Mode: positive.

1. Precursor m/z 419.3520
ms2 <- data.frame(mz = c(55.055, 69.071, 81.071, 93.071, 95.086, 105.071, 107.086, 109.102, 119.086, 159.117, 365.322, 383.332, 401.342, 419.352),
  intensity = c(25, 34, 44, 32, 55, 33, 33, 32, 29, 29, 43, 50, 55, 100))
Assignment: Ion C27H47O3+, likely [M+H]+ of C27H46O3; structure open. Likely class: Steroids and steroid derivatives. RT = 0.1 min.
Peak formulas, by exact mass: 55.055: C4H7+; 69.071: C5H9+; 81.071: C6H9+; 93.071: C7H9+; 95.086: C7H11+; 105.071: C8H9+; 107.086: C8H11+; 109.102: C8H13+; 119.086: C9H11+; 159.117: C12H15+; 365.322: C27H41+ loss of 3 H2O; 383.332: C27H43O+ loss of 2 H2O; 401.342: C27H45O2+ loss of H2O; 419.352: precursor

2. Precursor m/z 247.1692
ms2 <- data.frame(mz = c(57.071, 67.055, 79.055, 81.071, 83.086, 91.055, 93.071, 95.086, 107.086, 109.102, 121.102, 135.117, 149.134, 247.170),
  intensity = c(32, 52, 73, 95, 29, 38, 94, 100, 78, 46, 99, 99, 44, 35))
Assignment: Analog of FA 18:4; mass difference -30.0470, -C2H6. Ion C16H23O2+, neutral C16H22O2. The scaffold is a hypothesis. RT = 0.2 min.
Peak formulas, by exact mass: 57.071: C4H9+; 67.055: C5H7+; 79.055: C6H7+; 81.071: C6H9+; 83.086: C6H11+; 91.055: C7H7+; 93.071: C7H9+; 95.086: C7H11+; 107.086: C8H11+; 109.102: C8H13+; 121.102: C9H13+; 135.117: C10H15+; 149.134: C11H17+ loss of C5H6O2; 247.170: precursor

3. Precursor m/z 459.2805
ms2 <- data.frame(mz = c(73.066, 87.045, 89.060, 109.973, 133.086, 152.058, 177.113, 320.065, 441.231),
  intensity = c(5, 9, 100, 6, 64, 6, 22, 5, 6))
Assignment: decaethylene glycol, OCCOCCOCCOCCOCCOCCOCCOCCOCCOCCO; C20H42O11, [M+H]+. No standard was run. RT = 2.3 min.
Peak formulas, by exact mass: 73.066: C4H9O+; 87.045: C4H7O2+; 89.060: C4H9O2+; 133.086: C6H13O3+; 177.113: C8H17O4+
Structure candidates for C20H42O11 [M+H]+, most likely first: decaethylene glycol, OCCOCCOCCOCCOCCOCCOCCOCCOCCOCCO (0.90); not listed (0.10)

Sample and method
Instrument: Q Exactive Plus
Run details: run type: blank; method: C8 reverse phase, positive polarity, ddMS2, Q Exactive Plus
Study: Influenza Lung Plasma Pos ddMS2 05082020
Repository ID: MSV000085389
